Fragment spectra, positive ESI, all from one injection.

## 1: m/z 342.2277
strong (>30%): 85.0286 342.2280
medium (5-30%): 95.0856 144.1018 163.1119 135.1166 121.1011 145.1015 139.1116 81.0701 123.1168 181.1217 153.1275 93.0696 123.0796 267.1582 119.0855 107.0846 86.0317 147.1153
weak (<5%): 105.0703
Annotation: acylcarnitine; CAR 11:2;O; C18H31NO5; [M+H]+. RT 204 s.
Fragment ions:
  342.2280 C18H32NO5+ precursor
  267.1582 C15H23O4+ loss of C3H9NO
  181.1217 C11H17O2+ loss of C7H15NO3
  163.1119 C11H15O+ loss of C7H17NO4
  153.1275 C10H17O+ loss of C8H15NO4
  145.1015 C11H13+ loss of C7H19NO5
  144.1018 C7H14NO2+ loss of C11H18O3
  139.1116 C9H15O+
  135.1166 C10H15+
  123.1168 C9H15+
  123.0796 C8H11O+
  121.1011 C9H13+
  119.0855 C9H11+
  107.0846 C8H11+
  105.0703 C8H9+
  95.0856 C7H11+
  93.0696 C7H9+
  85.0286 C4H5O2+
  81.0701 C6H9+

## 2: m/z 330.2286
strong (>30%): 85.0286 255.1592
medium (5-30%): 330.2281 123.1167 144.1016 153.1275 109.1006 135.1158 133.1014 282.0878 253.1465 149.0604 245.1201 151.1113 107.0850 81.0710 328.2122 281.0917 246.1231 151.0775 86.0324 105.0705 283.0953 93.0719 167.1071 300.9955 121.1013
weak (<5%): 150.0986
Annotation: acylcarnitine; CAR 10:1;O; C17H31NO5; [M+H]+. The places of the oxygens and of any double bond are not determined. RT 200 s.
Fragment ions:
  330.2281 C17H32NO5+ precursor
  255.1592 C14H23O4+ loss of C3H9NO
  167.1071 C10H15O2+ loss of C7H17NO3
  153.1275 C10H17O+ loss of C7H15NO4
  151.1113 C10H15O+ loss of C7H17NO4
  149.0604 C9H9O2+ loss of C8H23NO3
  144.1016 C7H14NO2+ loss of C10H18O3
  133.1014 C10H13+ loss of C7H19NO5
  123.1167 C9H15+
  121.1013 C9H13+
  109.1006 C8H13+
  107.0850 C8H11+
  105.0705 C8H9+
  85.0286 C4H5O2+

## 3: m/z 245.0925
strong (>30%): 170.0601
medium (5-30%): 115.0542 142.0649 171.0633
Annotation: Likely formula C13H12N2O3 ([M+H]+, ion C13H13N2O3+). Class: Carboxylic acids and derivatives. RT 200 s.
Fragment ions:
  170.0601 C11H8NO+ loss of C2H5NO2
  142.0649 C10H8N+ loss of C3H5NO3
  115.0542 C9H7+ loss of C4H6N2O3
Structure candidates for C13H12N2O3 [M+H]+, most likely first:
  Indolyl-3-acryloylglycine, O=C(O)CNC(=O)C=Cc1c[nH]c2ccccc12 (30%)
  2-[3-(1H-indol-2-yl)prop-2-enoylamino]acetic acid, O=C(O)CNC(=O)C=Cc1cc2ccccc2[nH]1 (18%)
  other (52%)

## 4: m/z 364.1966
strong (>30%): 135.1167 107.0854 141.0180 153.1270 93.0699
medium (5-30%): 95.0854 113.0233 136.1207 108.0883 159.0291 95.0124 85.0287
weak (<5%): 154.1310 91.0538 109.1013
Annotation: Likely formula C16H26O8 ([M+NH4]+, ion C16H30NO8+). RT 205 s.
Fragment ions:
  159.0291 C6H7O5+
  153.1270 C10H17O+
  141.0180 C6H5O4+
  135.1167 C10H15+
  113.0233 C5H5O3+
  109.1013 C8H13+
  107.0854 C8H11+
  95.0854 C7H11+
  95.0124 C5H3O2+
  93.0699 C7H9+
  91.0538 C7H7+
  85.0287 C4H5O2+

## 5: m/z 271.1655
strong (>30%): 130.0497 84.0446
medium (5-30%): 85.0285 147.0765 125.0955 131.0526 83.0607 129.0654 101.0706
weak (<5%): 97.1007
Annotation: Likely formula C13H22N2O4 ([M+H]+, ion C13H23N2O4+). RT 207 s.
Fragment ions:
  147.0765 C5H11N2O3+ loss of C8H12O
  130.0497 C5H8NO3+ loss of C8H15NO
  129.0654 C5H9N2O2+ loss of C8H14O2
  125.0955 C8H13O+ loss of C5H10N2O3
  101.0706 C4H9N2O+ loss of C9H14O3
  97.1007 C7H13+ loss of C6H10N2O4
  85.0285 C4H5O2+ loss of C9H18N2O2
  84.0446 C4H6NO+ loss of C9H17NO3
  83.0607 C4H7N2+ loss of C9H16O4

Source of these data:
Species: Homo sapiens
Instrument: maXis
Run details: treatment: storage in freezer for 1 month; material: urine
Title: Urine Storage Study 5.16.22
Keywords: Human, Urine, Metabolomics, Storage Study
Repository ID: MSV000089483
